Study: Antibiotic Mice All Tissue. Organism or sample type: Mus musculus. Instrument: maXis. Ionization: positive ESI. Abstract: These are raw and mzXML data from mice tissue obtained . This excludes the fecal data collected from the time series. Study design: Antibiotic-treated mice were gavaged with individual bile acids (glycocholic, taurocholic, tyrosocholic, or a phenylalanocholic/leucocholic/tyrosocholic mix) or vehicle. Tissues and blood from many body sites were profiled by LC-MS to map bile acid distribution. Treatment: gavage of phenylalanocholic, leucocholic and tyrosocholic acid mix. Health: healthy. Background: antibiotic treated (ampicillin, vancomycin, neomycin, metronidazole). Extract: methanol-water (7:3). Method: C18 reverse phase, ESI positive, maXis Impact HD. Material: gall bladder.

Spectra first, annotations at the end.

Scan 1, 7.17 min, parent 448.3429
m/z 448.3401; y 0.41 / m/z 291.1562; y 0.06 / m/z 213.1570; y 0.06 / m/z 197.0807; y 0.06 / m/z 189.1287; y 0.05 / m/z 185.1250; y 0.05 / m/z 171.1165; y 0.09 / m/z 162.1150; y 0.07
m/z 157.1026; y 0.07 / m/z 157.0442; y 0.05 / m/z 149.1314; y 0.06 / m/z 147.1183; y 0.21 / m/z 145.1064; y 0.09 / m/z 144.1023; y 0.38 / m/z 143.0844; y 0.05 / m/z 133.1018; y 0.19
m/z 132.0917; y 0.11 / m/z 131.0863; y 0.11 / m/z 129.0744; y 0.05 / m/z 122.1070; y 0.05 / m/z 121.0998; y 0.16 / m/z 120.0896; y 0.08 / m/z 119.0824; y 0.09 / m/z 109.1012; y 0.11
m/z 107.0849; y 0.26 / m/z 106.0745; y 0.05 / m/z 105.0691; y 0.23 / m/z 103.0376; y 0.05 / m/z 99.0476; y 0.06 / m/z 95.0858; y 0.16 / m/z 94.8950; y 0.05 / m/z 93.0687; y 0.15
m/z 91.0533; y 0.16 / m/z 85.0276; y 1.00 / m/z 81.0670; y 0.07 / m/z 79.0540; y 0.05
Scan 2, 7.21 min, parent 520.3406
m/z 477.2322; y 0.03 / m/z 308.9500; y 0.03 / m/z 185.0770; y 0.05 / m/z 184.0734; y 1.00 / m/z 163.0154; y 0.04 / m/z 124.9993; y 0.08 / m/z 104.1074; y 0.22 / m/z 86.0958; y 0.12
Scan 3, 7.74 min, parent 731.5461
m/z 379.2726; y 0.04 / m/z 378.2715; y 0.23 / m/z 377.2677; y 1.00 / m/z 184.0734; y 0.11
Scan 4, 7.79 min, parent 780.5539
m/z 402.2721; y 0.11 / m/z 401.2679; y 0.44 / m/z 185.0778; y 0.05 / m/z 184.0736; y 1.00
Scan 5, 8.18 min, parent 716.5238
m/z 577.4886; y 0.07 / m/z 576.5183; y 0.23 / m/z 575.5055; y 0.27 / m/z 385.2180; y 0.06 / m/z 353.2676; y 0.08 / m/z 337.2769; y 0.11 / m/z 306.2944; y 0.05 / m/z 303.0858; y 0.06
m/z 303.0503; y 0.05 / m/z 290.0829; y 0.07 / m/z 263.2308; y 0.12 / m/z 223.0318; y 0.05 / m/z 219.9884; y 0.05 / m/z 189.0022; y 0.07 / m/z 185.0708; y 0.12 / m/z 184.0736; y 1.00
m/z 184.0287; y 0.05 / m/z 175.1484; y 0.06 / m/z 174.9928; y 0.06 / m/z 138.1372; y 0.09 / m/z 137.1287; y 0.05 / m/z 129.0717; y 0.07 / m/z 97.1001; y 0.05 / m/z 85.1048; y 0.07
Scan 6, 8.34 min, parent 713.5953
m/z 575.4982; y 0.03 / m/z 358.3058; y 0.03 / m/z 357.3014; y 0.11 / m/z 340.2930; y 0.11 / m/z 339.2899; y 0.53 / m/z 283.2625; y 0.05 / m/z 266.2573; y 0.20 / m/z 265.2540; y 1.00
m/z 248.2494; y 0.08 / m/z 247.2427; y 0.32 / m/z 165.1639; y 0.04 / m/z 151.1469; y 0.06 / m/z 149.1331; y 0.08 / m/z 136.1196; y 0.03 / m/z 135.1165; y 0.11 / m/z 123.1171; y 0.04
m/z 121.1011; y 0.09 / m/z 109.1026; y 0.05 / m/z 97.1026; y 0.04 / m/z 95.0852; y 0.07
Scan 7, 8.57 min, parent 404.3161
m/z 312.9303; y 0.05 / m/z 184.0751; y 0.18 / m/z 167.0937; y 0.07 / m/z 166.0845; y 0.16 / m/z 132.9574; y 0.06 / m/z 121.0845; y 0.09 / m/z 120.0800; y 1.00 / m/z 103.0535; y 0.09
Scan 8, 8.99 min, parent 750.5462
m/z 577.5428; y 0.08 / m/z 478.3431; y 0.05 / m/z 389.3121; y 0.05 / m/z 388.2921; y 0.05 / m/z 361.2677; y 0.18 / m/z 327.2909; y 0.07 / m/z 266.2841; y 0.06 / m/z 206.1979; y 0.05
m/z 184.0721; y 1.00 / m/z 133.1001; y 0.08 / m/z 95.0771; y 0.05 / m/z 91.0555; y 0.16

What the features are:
1 (448.3429): Tentative: CAR 20:4 (C27H45NO4, [M+H]+).
Annotated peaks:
- 79.0540 C6H7+
- 85.0276 C4H5O2+
- 91.0533 C7H7+
- 93.0687 C7H9+
- 95.0858 C7H11+
- 105.0691 C8H9+
- 107.0849 C8H11+
- 109.1012 C8H13+
- 131.0863 C10H11+
- 133.1018 C10H13+
- 143.0844 C11H11+
- 144.1023 C7H14NO2+
- 149.1314 C11H17+
- 171.1165 C13H15+
- 448.3401 precursor
2 (520.3406): Level 3: LPC 18:2 | C26H50NO7P | [M+H]+.
Annotated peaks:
- 86.0958 C5H12N+
- 104.1074 C5H14NO+
- 124.9993 C2H6O4P+
3 (731.5461): Composition C42H76NaO8+; not identified further.
4 (780.5539): Likely formula C44H78NO8P ([M+H]+, ion C44H79NO8P+).
5 (716.5238): Composition C39H75NO8P+; not identified further.
Annotated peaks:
- 97.1001 C7H13+
- 175.1484 C13H19+
- 337.2769 C24H35N+•
- 353.2676 C21H37O4+
- 575.5055 C37H67O4+
6 (713.5953): Composition C42H81O8+; not identified further.
Annotated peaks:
- 95.0852 C7H11+
- 121.1011 C9H13+
- 123.1171 C9H15+
- 135.1165 C10H15+
- 149.1331 C11H17+
- 151.1469 C11H19+
- 165.1639 C12H21+
- 247.2427 C18H31+
- 265.2540 C18H33O+
- 283.2625 C18H35O2+
- 339.2899 C21H39O3+
- 357.3014 C21H41O4+
7 (404.3161): Neutral formula C25H41NO3 ([M+H]+); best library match Phe-C16:0, SMILES c1ccccc1CC(NC(=O)CCCCCCCCCCCCCCC)C(=O)O. The isomer FA 16:0 amide of phenylalanine fits about as well.
Annotated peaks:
- 103.0535 C8H7+
- 120.0800 C8H10N+
8 (750.5462): Best ion formula, uncertain: C43H77NO7P+.
Annotated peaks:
- 133.1001 C10H13+
- 266.2841 C18H36N+
- 327.2909 C20H39O3+
- 478.3431 C28H49NO3P+
